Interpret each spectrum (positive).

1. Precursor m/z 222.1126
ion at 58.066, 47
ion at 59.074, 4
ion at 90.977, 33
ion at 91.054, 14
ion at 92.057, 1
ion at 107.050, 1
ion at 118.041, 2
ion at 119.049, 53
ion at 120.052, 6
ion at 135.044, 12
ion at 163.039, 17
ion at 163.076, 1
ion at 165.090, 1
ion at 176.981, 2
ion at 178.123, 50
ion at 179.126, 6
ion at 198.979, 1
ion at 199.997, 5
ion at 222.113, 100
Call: The ion is C12H16NO3+. Retention time: 0.1 min.
Peak formulas, by exact mass: m/z 58.066 C3H8N+; m/z 91.054 C7H7+; m/z 119.049 C8H7O+; m/z 135.044 C8H7O2+ (C4H9NO lost); m/z 163.039 C9H7O3+ (C3H9N lost); m/z 178.123 C11H16NO+ (CO2 lost); m/z 222.113 C12H16NO3+ (precursor)
Candidates for C12H16NO3 [M]+, with the chance of each: C[N+](C)(C)CC(=O)c1ccc(C(=O)O)cc1 (in silico): 0.09; C[N+](C)(C)C(C(=O)O)C(=O)c1ccccc1 (in silico): 0.07; something else: 0.84

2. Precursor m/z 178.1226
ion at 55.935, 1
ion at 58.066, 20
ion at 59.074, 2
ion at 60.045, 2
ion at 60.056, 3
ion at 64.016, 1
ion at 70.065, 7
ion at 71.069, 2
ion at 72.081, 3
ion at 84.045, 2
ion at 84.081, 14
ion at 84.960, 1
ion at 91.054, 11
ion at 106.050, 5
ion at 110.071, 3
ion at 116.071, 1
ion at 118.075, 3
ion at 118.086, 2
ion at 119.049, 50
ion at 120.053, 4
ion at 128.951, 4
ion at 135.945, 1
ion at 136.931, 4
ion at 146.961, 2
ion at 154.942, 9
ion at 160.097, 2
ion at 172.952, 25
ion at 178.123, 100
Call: The ion is C11H16NO+. Class: Benzene and substituted derivatives. Retention time: 0.2 min.
Peak formulas, by exact mass: m/z 58.066 C3H8N+; m/z 60.045 C2H6NO+; m/z 70.065 C4H8N+; m/z 72.081 C4H10N+; m/z 84.045 C4H6NO+ (C7H10 lost); m/z 84.081 C5H10N+ (C6H6O lost); m/z 91.054 C7H7+ (C4H9NO lost); m/z 119.049 C8H7O+ (C3H9N lost); m/z 178.123 C11H16NO+ (precursor)
Candidates for C11H16NO [M]+, with the chance of each: (2-formylphenyl)methyl-trimethylazanium, C[N+](C)(C)Cc1ccccc1C=O: 0.28; (3-formylphenyl)methyl-trimethylazanium, C[N+](C)(C)Cc1cccc(C=O)c1: 0.22; trimethyl(phenacyl)azanium, C[N+](C)(C)CC(=O)c1ccccc1: 0.10; something else: 0.40

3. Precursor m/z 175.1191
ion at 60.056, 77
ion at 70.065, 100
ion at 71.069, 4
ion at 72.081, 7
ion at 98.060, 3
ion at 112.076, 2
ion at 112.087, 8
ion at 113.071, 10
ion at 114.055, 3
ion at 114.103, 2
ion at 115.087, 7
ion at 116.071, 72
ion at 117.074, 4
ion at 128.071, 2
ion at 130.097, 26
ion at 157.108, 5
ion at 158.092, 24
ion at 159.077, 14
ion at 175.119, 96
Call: Arginine, C6H14N4O2, [M+H]+, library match (level 2). SMILES NC(=N)NCCCC(N)C(=O)O. Retention time: 0.3 min.
Peak formulas, by exact mass: m/z 70.065 C4H8N+; m/z 72.081 C4H10N+; m/z 112.087 C5H10N3+ (CH5NO2 lost); m/z 113.071 C5H9N2O+ (CH6N2O lost); m/z 114.103 C5H12N3+ (CH3NO2 lost); m/z 115.087 C5H11N2O+ (CH4N2O lost); m/z 116.071 C5H10NO2+ (CH5N3 lost); m/z 130.097 C5H12N3O+ (CH3NO lost); m/z 157.108 C6H13N4O+ (H2O lost); m/z 158.092 C6H12N3O2+ (NH3 lost); m/z 175.119 C6H15N4O2+ (precursor)

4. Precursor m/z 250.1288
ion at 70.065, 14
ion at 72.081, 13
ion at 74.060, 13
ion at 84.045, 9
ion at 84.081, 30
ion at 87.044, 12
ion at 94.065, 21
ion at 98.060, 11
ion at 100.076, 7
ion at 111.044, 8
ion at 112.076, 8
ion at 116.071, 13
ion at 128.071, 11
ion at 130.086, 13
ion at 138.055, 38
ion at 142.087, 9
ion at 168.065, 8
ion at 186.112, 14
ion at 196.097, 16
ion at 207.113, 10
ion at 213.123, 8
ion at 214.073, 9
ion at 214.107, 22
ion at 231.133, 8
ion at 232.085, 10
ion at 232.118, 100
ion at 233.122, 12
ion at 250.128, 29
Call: C10H20NO6+; most likely C10H19NO6 as [M+H]+. No structure assigned. Retention time: 0.3 min.
Peak formulas, by exact mass: m/z 70.065 C4H8N+; m/z 72.081 C4H10N+; m/z 74.060 C3H8NO+; m/z 84.045 C4H6NO+; m/z 84.081 C5H10N+; m/z 87.044 C4H7O2+; m/z 94.065 C6H8N+; m/z 98.060 C5H8NO+; m/z 100.076 C5H10NO+; m/z 111.044 C6H7O2+; m/z 112.076 C6H10NO+; m/z 116.071 C5H10NO2+; m/z 128.071 C6H10NO2+; m/z 130.086 C6H12NO2+; m/z 138.055 C7H8NO2+; m/z 142.087 C7H12NO2+; m/z 168.065 C8H10NO3+ (C2H10O3 lost); m/z 186.112 C9H16NO3+ (CH2O2 + H2O lost); m/z 196.097 C10H14NO3+ (3 H2O lost); m/z 214.107 C10H16NO4+ (2 H2O lost); m/z 232.118 C10H18NO5+ (H2O lost); m/z 250.128 C10H20NO6+ (precursor)

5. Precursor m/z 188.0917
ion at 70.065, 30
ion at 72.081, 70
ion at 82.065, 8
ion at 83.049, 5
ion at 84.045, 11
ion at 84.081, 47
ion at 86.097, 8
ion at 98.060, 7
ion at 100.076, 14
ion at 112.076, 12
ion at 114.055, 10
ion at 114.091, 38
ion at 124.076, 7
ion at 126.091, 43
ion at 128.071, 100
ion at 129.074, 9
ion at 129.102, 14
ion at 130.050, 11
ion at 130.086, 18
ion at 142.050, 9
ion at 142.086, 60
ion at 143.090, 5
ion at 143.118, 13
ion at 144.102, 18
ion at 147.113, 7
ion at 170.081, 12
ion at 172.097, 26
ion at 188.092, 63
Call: C8H14NO4+; most likely C8H13NO4 as [M+H]+. No structure assigned. Retention time: 0.3 min.
Peak formulas, by exact mass: m/z 70.065 C4H8N+; m/z 72.081 C4H10N+; m/z 82.065 C5H8N+; m/z 83.049 C5H7O+; m/z 84.045 C4H6NO+; m/z 84.081 C5H10N+; m/z 86.097 C5H12N+; m/z 98.060 C5H8NO+ (C3H6O3 lost); m/z 100.076 C5H10NO+ (C3H4O3 lost); m/z 112.076 C6H10NO+ (C2H4O3 lost); m/z 114.055 C5H8NO2+ (C3H6O2 lost); m/z 114.091 C6H12NO+ (C2H2O3 lost); m/z 124.076 C7H10NO+ (CH2O2 + H2O lost); m/z 126.091 C7H12NO+ (CH2O3 lost); m/z 128.071 C6H10NO2+ (C2H4O2 lost); m/z 130.050 C5H8NO3+ (C3H6O lost); m/z 130.086 C6H12NO2+ (C2H2O2 lost); m/z 142.050 C6H8NO3+ (C2H6O lost); m/z 142.086 C7H12NO2+ (CH2O2 lost); m/z 144.102 C7H14NO2+ (CO2 lost); m/z 170.081 C8H12NO3+ (H2O lost); m/z 188.092 C8H14NO4+ (precursor)

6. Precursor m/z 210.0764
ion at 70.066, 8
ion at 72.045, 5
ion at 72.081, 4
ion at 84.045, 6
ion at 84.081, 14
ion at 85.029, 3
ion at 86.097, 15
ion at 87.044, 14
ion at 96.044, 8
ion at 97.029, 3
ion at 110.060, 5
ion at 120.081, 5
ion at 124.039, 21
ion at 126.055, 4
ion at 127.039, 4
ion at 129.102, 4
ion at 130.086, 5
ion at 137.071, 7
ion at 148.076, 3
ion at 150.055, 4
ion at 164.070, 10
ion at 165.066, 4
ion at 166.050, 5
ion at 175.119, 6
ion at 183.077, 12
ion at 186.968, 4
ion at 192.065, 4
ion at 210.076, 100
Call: The ion is C10H12NO4+. Retention time: 0.3 min.
Peak formulas, by exact mass: m/z 70.066 C4H8N+; m/z 72.045 C3H6NO+; m/z 84.045 C4H6NO+; m/z 85.029 C4H5O2+; m/z 87.044 C4H7O2+; m/z 96.044 C5H6NO+; m/z 97.029 C5H5O2+; m/z 110.060 C6H8NO+; m/z 120.081 C8H10N+ (C2H2O4 lost); m/z 124.039 C6H6NO2+ (C4H6O2 lost); m/z 126.055 C6H8NO2+ (C4H4O2 lost); m/z 127.039 C6H7O3+ (C4H5NO lost); m/z 148.076 C9H10NO+ (CH2O3 lost); m/z 150.055 C8H8NO2+ (C2H4O2 lost); m/z 164.070 C9H10NO2+ (CH2O2 lost); m/z 166.050 C8H8NO3+ (C2H4O lost); m/z 192.065 C10H10NO3+ (H2O lost); m/z 210.076 C10H12NO4+ (precursor)

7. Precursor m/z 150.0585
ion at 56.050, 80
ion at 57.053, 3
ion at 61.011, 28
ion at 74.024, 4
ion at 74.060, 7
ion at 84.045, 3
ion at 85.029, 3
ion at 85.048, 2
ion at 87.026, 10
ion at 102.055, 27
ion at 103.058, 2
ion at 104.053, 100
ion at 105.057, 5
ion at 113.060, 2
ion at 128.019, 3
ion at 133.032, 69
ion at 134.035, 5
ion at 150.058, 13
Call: Putatively Methionine (C5H11NO2S, [M+H]+): CSCCC(N)C(=O)O. Retention time: 0.3 min.
Peak formulas, by exact mass: m/z 56.050 C3H6N+ (C2H6O2S lost); m/z 61.011 C2H5S+ (C3H7NO2 lost); m/z 74.024 C2H4NO2+ (C3H8S lost); m/z 74.060 C3H8NO+ (C2H4OS lost); m/z 84.045 C4H6NO+ (CH6OS lost); m/z 85.029 C4H5O2+ (CH7NS lost); m/z 87.026 C4H7S+ (CH5NO2 lost); m/z 102.055 C4H8NO2+ (CH4S lost); m/z 104.053 C4H10NS+ (CH2O2 lost); m/z 133.032 C5H9O2S+ (NH3 lost); m/z 150.058 C5H12NO2S+ (precursor)

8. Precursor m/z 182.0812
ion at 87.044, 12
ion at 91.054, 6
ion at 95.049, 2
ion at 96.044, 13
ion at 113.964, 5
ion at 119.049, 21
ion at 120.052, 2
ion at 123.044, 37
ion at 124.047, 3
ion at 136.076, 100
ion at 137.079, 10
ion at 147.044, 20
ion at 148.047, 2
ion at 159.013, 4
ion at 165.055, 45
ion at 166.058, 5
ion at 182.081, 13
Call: Tyrosine, C9H11NO3, [M+H]+, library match (level 2). SMILES NC(Cc1ccc(O)cc1)C(=O)O. Class: Organic acids and derivatives / Carboxylic acids and derivatives. Retention time: 0.4 min.
Peak formulas, by exact mass: m/z 91.054 C7H7+ (C2H5NO3 lost); m/z 95.049 C6H7O+ (C3H5NO2 lost); m/z 119.049 C8H7O+ (CH5NO2 lost); m/z 123.044 C7H7O2+ (C2H5NO lost); m/z 136.076 C8H10NO+ (CH2O2 lost); m/z 147.044 C9H7O2+ (H2O + NH3 lost); m/z 165.055 C9H9O3+ (NH3 lost); m/z 182.081 C9H12NO3+ (precursor)

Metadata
Source: Mus musculus
Mass spectrometer: Q Exactive
Preparation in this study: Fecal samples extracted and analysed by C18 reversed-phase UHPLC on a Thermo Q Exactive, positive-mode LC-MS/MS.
Run details: treatment: control (no sleep disruption); method: C18 RP UHPLC, Q Exactive, positive mode; latitude and longitude as deposited: 42.06 N, 87.67 W; strain: C57BL/6N; material: feces; time: day 4 of sleep disruption; medium: regular chow diet
Data set: ONR MouseStudy
Accession: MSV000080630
